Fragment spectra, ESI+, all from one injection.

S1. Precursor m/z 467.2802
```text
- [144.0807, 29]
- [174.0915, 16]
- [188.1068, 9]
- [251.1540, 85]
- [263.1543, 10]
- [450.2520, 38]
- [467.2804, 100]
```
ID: Likely formula C30H34N4O ([M+H]+, ion C30H35N4O+). Class: Harmala alkaloids. Confidence 0.97.
Candidates for C30H34N4O [M+H]+, with the chance of each: C=CC1CN2CCc3c([nH]c4ccccc34)C2CC1CC1NCCc2c1[nH]c1ccc(OC)cc21 (in silico) (12%) | C=CC1CN2CCc3c([nH]c4ccc(OC)cc34)C2CC1CC1NCCc2c1[nH]c1ccccc21 (6%) | not listed (82%)
Annotated peaks: 144.0807: C10H10N+ | 174.0915: C11H12NO+ | 188.1068: C12H14NO+ | 251.1540: C17H19N2+ | 263.1543: C18H19N2+ | 467.2804: C30H35N4O+ (precursor)

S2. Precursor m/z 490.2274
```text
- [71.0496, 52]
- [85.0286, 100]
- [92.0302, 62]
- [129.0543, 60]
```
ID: Likely formula C22H32O11 ([M+NH4]+, ion C22H36NO11+). Confidence 0.98.
Candidates for C22H32O11 [M+NH4]+, with the chance of each: Eugenol rutinoside, C=CCc1ccc(OC2OC(COC3OC(C)C(O)C(O)C3O)C(O)C(O)C2O)c(OC)c1 (21%) | not listed (79%)
Annotated peaks: 71.0496: C4H7O+ | 85.0286: C4H5O2+ | 129.0543: C6H9O3+

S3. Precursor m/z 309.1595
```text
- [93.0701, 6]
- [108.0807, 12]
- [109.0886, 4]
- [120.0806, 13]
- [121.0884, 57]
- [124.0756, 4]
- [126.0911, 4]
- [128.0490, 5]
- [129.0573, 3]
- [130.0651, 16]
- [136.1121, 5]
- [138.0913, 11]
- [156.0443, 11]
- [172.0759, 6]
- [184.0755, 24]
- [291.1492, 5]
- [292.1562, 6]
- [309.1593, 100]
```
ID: Level 4: C19H21N2O2+.
Annotated peaks: 93.0701: C7H9+ | 108.0807: C7H10N+ | 120.0806: C8H10N+ | 121.0884: C8H11N+• | 124.0756: C7H10NO+ | 126.0911: C7H12NO+ | 128.0490: C9H6N+ | 130.0651: C9H8N+ | 136.1121: C9H14N+ | 138.0913: C8H12NO+ | 156.0443: C10H6NO+ | 172.0759: C11H10NO+ | 184.0755: C12H10NO+ | 291.1492: C19H19N2O+ loss of H2O | 292.1562: C19H20N2O+• | 309.1593: C19H21N2O2+ (precursor)

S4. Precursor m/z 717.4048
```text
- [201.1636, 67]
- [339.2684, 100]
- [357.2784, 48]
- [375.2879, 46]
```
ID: Ion formula C36H61O14+; adduct and structure open. Class: Steroids and steroid derivatives. Confidence 0.99.
Annotated peaks: 201.1636: C15H21+ | 339.2684: C24H35O+ | 357.2784: C24H37O2+

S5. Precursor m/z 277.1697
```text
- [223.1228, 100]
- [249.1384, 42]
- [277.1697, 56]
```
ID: Ion formula C19H21N2+; adduct and structure open. Confidence 0.99.
Annotated peaks: 223.1228: C15H15N2+ loss of C4H6 | 249.1384: C17H17N2+ loss of C2H4 | 277.1697: C19H21N2+ (precursor)

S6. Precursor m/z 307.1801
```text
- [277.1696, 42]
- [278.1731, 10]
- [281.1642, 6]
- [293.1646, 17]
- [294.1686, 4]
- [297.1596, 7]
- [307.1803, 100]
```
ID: Ion formula C20H23N2O+; adduct and structure open. Possibly formed in the source. Confidence 0.95.
Annotated peaks: 277.1696: C19H21N2+ loss of CH2O | 281.1642: C18H21N2O+ loss of C2H2 | 293.1646: C19H21N2O+ loss of CH2 | 307.1803: C20H23N2O+ (precursor)

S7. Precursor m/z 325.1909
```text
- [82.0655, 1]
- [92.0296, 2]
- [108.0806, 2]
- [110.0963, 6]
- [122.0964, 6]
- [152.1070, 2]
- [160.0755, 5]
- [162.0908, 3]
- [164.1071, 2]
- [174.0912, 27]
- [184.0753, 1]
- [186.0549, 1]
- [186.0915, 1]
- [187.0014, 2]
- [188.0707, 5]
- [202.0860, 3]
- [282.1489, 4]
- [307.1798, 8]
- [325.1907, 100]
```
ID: Ion formula C20H25N2O2+; adduct and structure open. Confidence 1.00.
Annotated peaks: 82.0655: C5H8N+ | 108.0806: C7H10N+ | 110.0963: C7H12N+ | 122.0964: C8H12N+ | 152.1070: C9H14NO+ | 160.0755: C10H10NO+ | 162.0908: C10H12NO+ | 164.1071: C10H14NO+ | 174.0912: C11H12NO+ | 184.0753: C12H10NO+ | 186.0549: C11H8NO2+ | 186.0915: C12H12NO+ | 188.0707: C11H10NO2+ | 202.0860: C12H12NO2+ | 282.1489: C18H20NO2+ loss of C2H5N | 307.1798: C20H23N2O+ loss of H2O | 325.1907: C20H25N2O2+ (precursor)

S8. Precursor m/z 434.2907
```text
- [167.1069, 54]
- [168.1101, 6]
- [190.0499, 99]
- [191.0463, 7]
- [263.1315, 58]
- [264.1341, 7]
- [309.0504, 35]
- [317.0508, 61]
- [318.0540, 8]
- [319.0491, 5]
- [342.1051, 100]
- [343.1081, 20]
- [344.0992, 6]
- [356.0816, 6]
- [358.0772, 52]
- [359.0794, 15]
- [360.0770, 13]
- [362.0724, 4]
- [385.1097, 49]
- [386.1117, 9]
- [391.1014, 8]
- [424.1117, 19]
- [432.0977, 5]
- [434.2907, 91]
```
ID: No annotation.

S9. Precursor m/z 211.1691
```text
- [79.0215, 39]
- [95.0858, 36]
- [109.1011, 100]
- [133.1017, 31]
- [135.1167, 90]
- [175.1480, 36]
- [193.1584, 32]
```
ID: Ion formula C13H23O2+; adduct and structure open. Possibly formed in the source. Confidence 1.00.
Annotated peaks: 95.0858: C7H11+ | 109.1011: C8H13+ | 133.1017: C10H13+ loss of C3H10O2 | 135.1167: C10H15+ loss of C3H8O2 | 175.1480: C13H19+ loss of 2 H2O | 193.1584: C13H21O+ loss of H2O

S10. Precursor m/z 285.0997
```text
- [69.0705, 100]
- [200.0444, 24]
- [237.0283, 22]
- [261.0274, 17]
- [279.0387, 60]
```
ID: Unknown.

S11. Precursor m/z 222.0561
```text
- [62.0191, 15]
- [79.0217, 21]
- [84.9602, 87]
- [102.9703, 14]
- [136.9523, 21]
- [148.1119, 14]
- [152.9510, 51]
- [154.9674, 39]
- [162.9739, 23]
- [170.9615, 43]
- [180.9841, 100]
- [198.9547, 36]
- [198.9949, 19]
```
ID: No confident match or formula.

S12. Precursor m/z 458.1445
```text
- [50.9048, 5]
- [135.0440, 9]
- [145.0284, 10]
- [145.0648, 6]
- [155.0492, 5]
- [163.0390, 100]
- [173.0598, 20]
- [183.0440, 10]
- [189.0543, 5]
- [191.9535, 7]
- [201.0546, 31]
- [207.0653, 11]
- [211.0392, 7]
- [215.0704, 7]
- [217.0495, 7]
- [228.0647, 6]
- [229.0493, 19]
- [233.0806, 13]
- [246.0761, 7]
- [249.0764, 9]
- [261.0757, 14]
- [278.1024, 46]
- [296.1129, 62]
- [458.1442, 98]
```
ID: Likely formula C23H23NO9 ([M+H]+, ion C23H24NO9+). Confidence 0.94.
Annotated peaks: 135.0440: C8H7O2+ | 145.0284: C9H5O2+ | 145.0648: C10H9O+ | 155.0492: C11H7O+ | 163.0390: C9H7O3+ | 173.0598: C11H9O2+ | 183.0440: C12H7O2+ | 189.0543: C11H9O3+ | 201.0546: C12H9O3+ | 207.0653: C11H11O4+ | 211.0392: C13H7O3+ | 215.0704: C13H11O3+ | 217.0495: C12H9O4+ | 228.0647: C13H10NO3+ | 229.0493: C13H9O4+ | 233.0806: C13H13O4+ | 246.0761: C13H12NO4+ | 249.0764: C13H13O5+ | 261.0757: C14H13O5+ | 278.1024: C14H16NO5+ | 296.1129: C14H18NO6+ | 458.1442: C23H24NO9+ (precursor)
